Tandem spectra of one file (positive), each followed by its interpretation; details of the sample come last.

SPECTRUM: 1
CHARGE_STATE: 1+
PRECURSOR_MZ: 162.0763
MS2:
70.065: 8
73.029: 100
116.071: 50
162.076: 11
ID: Ion formula C6H12NO4+; adduct and structure open.
Peaks: 162.076 C6H12NO4+ (precursor) | 116.071 C5H10NO2+ | 73.029 C3H5O2+ | 70.065 C4H8N+

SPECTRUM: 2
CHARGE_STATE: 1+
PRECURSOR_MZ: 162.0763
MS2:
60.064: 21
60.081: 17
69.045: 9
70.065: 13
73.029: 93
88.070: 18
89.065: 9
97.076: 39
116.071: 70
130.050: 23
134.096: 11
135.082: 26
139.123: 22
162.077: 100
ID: Ion formula C6H12NO4+; adduct and structure open.
Peaks: 162.077 C6H12NO4+ (precursor) | 130.050 C5H8NO3+ | 116.071 C5H10NO2+ | 73.029 C3H5O2+ | 70.065 C4H8N+ | 60.081 C3H10N+

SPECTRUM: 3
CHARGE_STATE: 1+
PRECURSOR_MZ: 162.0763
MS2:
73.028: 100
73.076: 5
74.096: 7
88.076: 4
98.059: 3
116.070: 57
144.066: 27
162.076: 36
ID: Ion formula C6H12NO4+; adduct and structure open.
Peaks: 162.076 C6H12NO4+ (precursor) | 144.066 C6H10NO3+ | 116.070 C5H10NO2+ | 88.076 C4H10NO+ | 74.096 C4H12N+ | 73.028 C3H5O2+

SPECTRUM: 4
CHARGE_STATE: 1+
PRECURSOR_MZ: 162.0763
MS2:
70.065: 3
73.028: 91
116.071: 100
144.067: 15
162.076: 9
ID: Ion formula C6H12NO4+; adduct and structure open.
Peaks: 162.076 C6H12NO4+ (precursor) | 116.071 C5H10NO2+ | 73.028 C3H5O2+

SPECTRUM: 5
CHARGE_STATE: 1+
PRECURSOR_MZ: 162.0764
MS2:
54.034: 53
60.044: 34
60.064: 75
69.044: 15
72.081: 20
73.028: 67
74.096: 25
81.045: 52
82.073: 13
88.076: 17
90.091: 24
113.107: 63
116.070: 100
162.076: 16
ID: Ion formula C6H12NO4+; adduct and structure open. Likely class: Carboxylic acids and derivatives.
Peaks: 162.076 C6H12NO4+ (precursor) | 116.070 C5H10NO2+ | 90.091 C4H12NO+ | 88.076 C4H10NO+ | 74.096 C4H12N+ | 73.028 C3H5O2+ | 72.081 C4H10N+ | 60.044 C2H6NO+ | 54.034 C3H4N+

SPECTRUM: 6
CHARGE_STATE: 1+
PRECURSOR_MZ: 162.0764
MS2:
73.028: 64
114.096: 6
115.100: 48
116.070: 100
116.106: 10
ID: Ion formula C6H12NO4+; adduct and structure open. Likely class: Carboxylic acids and derivatives.
Peaks: 116.070 C5H10NO2+ | 73.028 C3H5O2+

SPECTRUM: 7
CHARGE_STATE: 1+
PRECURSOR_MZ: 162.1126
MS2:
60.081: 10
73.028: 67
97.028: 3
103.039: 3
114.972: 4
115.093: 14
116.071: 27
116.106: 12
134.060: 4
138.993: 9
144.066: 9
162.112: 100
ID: Ion formula C7H16NO3+; adduct and structure open.
Peaks: 162.112 C7H16NO3+ (precursor) | 116.071 C5H10NO2+ | 103.039 C4H7O3+ | 73.028 C3H5O2+ | 60.081 C3H10N+

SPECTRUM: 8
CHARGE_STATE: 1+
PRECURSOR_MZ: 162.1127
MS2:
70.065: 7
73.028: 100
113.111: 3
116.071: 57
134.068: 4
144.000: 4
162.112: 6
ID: Ion formula C7H16NO3+; adduct and structure open.
Peaks: 162.112 C7H16NO3+ (precursor) | 116.071 C5H10NO2+ | 73.028 C3H5O2+ | 70.065 C4H8N+

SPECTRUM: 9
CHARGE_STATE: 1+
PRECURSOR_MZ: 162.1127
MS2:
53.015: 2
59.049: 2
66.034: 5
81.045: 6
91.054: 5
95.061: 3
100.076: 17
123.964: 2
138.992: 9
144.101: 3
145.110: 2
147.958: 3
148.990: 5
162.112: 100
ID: Ion formula C7H16NO3+; adduct and structure open.
Peaks: 162.112 C7H16NO3+ (precursor) | 144.101 C7H14NO2+ | 100.076 C5H10NO+ | 91.054 C7H7+ | 66.034 C4H4N+ | 59.049 C3H7O+

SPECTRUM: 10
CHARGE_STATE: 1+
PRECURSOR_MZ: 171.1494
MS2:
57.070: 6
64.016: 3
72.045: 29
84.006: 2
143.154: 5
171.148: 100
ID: C9H19N2O+; most likely C9H18N2O as [M+H]+. No structure assigned. Likely class: Organic carbonic acids and derivatives.
Peaks: 171.148 C9H19N2O+ (precursor) | 143.154 C8H19N2+ | 72.045 C3H6NO+ | 57.070 C4H9+

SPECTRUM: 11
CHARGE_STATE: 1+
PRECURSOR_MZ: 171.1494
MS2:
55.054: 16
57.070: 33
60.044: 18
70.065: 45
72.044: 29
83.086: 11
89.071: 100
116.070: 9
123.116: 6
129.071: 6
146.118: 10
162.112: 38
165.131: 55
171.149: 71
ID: C9H19N2O+; most likely C9H18N2O as [M+H]+. No structure assigned.
Peaks: 171.149 C9H19N2O+ (precursor) | 89.071 C3H9N2O+ | 83.086 C6H11+ | 72.044 C3H6NO+ | 70.065 C4H8N+ | 60.044 C2H6NO+ | 57.070 C4H9+ | 55.054 C4H7+

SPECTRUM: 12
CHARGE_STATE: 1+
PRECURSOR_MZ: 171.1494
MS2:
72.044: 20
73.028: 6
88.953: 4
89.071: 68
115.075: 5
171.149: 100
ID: C9H19N2O+; most likely C9H18N2O as [M+H]+. No structure assigned.
Candidates for C9H18N2O [M+H]+, with the chance of each: 42% 3-Cyclohexyl-1,1-dimethylurea, CN(C)C(=O)NC1CCCCC1 | 5% 3-butyl-2,3,6,7-tetrahydro-1,4-oxazepin-5-amine, CCCCC1COCCC(N)=N1 | 53% something else
Peaks: 171.149 C9H19N2O+ (precursor) | 89.071 C3H9N2O+ | 72.044 C3H6NO+

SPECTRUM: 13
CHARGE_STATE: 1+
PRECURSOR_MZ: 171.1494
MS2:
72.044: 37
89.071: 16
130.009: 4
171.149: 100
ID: C9H19N2O+; most likely C9H18N2O as [M+H]+. No structure assigned. Likely class: Organic carbonic acids and derivatives.
Candidates for C9H18N2O [M+H]+, with the chance of each: 28% 3-Cyclohexyl-1,1-dimethylurea, CN(C)C(=O)NC1CCCCC1 | 72% something else
Peaks: 171.149 C9H19N2O+ (precursor) | 89.071 C3H9N2O+ | 72.044 C3H6NO+

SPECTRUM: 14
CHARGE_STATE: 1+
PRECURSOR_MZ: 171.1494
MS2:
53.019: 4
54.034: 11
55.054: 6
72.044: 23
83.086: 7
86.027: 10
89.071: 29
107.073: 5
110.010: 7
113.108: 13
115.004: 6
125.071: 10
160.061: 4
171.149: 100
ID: C9H19N2O+; most likely C9H18N2O as [M+H]+. No structure assigned.
Candidates for C9H18N2O [M+H]+, with the chance of each: 11% 3-Cyclohexyl-1,1-dimethylurea, CN(C)C(=O)NC1CCCCC1 | 89% something else
Peaks: 171.149 C9H19N2O+ (precursor) | 113.108 C6H13N2+ | 107.073 C7H9N+• | 89.071 C3H9N2O+ | 83.086 C6H11+ | 72.044 C3H6NO+ | 55.054 C4H7+ | 54.034 C3H4N+

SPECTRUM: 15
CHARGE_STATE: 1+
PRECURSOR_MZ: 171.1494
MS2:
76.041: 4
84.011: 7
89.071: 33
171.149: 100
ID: C9H19N2O+; most likely C9H18N2O as [M+H]+. No structure assigned.
Peaks: 171.149 C9H19N2O+ (precursor) | 89.071 C3H9N2O+

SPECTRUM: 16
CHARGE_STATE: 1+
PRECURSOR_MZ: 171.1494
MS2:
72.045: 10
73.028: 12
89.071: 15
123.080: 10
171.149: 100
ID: C9H19N2O+; most likely C9H18N2O as [M+H]+. No structure assigned.
Candidates for C9H18N2O [M+H]+, with the chance of each: 29% 3-Cyclohexyl-1,1-dimethylurea, CN(C)C(=O)NC1CCCCC1 | 3% 2-amino-N-cyclohexylpropanamide, CC(N)C(=O)NC1CCCCC1 | 68% something else
Peaks: 171.149 C9H19N2O+ (precursor) | 89.071 C3H9N2O+ | 72.045 C3H6NO+

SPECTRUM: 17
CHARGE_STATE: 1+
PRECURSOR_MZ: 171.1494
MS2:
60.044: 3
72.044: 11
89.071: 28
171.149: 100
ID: C9H19N2O+; most likely C9H18N2O as [M+H]+. No structure assigned.
Candidates for C9H18N2O [M+H]+, with the chance of each: 14% 3-Cyclohexyl-1,1-dimethylurea, CN(C)C(=O)NC1CCCCC1 | 7% 3-[(1-methylcyclopentyl)amino]propanamide, CC1(NCCC(N)=O)CCCC1 | 3% 3-[(1-ethylcyclobutyl)amino]propanamide, CCC1(NCCC(N)=O)CCC1 | 76% something else
Peaks: 171.149 C9H19N2O+ (precursor) | 89.071 C3H9N2O+ | 72.044 C3H6NO+ | 60.044 C2H6NO+

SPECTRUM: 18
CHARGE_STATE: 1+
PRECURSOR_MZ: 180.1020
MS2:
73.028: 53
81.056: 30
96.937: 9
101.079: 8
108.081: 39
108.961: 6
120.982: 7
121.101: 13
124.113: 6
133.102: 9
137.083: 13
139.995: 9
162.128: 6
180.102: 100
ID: C10H14NO2+; most likely C10H13NO2 as [M+H]+. No structure assigned.
Peaks: 180.102 C10H14NO2+ (precursor) | 137.083 C8H11NO+• | 124.113 C8H14N+ | 121.101 C9H13+ | 108.081 C7H10N+ | 73.028 C3H5O2+

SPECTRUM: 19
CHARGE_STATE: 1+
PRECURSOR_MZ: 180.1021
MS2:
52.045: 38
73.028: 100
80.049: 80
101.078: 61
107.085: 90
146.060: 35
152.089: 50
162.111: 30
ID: Ion formula C10H14NO2+; adduct and structure open.
Peaks: 146.060 C9H8NO+ | 107.085 C8H11+ | 80.049 C5H6N+ | 73.028 C3H5O2+

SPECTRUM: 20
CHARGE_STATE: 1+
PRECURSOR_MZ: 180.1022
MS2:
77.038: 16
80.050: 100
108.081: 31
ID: C10H14NO2+; most likely C10H13NO2 as [M+H]+. No structure assigned.
Peaks: 108.081 C7H10N+ | 80.050 C5H6N+ | 77.038 C6H5+

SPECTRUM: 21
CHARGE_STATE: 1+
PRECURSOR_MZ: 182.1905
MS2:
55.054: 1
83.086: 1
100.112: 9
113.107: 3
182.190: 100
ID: Ion formula C12H24N+; adduct and structure open.
Peaks: 182.190 C12H24N+ (precursor) | 100.112 C6H14N+ | 83.086 C6H11+ | 55.054 C4H7+

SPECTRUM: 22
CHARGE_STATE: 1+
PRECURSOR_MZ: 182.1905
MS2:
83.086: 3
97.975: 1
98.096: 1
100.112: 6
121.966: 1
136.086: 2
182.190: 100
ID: Ion formula C12H24N+; adduct and structure open.
Peaks: 182.190 C12H24N+ (precursor) | 100.112 C6H14N+ | 98.096 C6H12N+ | 83.086 C6H11+

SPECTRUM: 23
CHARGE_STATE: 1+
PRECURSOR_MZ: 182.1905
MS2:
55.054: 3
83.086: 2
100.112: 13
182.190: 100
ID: Ion formula C12H24N+; adduct and structure open.
Peaks: 182.190 C12H24N+ (precursor) | 100.112 C6H14N+ | 83.086 C6H11+ | 55.054 C4H7+

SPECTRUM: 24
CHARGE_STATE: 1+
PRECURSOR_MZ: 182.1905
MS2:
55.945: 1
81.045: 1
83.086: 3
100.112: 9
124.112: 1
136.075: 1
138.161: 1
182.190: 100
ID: Ion formula C12H24N+; adduct and structure open. Likely class: Organonitrogen compounds.
Peaks: 182.190 C12H24N+ (precursor) | 124.112 C8H14N+ | 100.112 C6H14N+ | 83.086 C6H11+

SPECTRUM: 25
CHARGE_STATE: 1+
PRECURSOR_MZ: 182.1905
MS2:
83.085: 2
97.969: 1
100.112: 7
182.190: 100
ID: Ion formula C12H24N+; adduct and structure open.
Peaks: 182.190 C12H24N+ (precursor) | 100.112 C6H14N+ | 83.085 C6H11+

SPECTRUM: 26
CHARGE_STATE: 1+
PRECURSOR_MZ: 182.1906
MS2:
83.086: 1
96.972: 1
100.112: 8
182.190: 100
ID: Ion formula C12H24N+; adduct and structure open.
Peaks: 182.190 C12H24N+ (precursor) | 100.112 C6H14N+ | 83.086 C6H11+

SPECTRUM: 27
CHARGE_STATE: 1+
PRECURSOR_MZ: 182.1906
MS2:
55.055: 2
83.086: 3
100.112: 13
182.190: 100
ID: Ion formula C12H24N+; adduct and structure open.
Peaks: 182.190 C12H24N+ (precursor) | 100.112 C6H14N+ | 83.086 C6H11+ | 55.055 C4H7+

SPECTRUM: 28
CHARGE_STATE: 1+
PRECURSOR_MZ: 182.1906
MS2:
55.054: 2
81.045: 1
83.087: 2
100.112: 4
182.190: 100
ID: Ion formula C12H24N+; adduct and structure open.
Peaks: 182.190 C12H24N+ (precursor) | 100.112 C6H14N+ | 55.054 C4H7+

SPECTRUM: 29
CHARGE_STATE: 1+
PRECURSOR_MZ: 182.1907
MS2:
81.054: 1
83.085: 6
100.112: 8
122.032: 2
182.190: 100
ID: Ion formula C12H24N+; adduct and structure open.
Peaks: 182.190 C12H24N+ (precursor) | 100.112 C6H14N+ | 83.085 C6H11+

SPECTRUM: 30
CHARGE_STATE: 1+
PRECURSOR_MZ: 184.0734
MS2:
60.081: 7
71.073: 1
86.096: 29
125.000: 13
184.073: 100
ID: Phosphocholine, C[N+](C)(C)CCOP(=O)([O-])O; C5H15NO4P, [M]+. No standard was run.
Candidates for C5H14NO4P [M]+, with the chance of each: 96% Phosphocholine, C[N+](C)(C)CCOP(=O)([O-])O | 4% something else
Peaks: 184.073 C5H15NO4P+ (precursor) | 125.000 C2H6O4P+ | 86.096 C5H12N+ | 60.081 C3H10N+ protonated trimethylamine
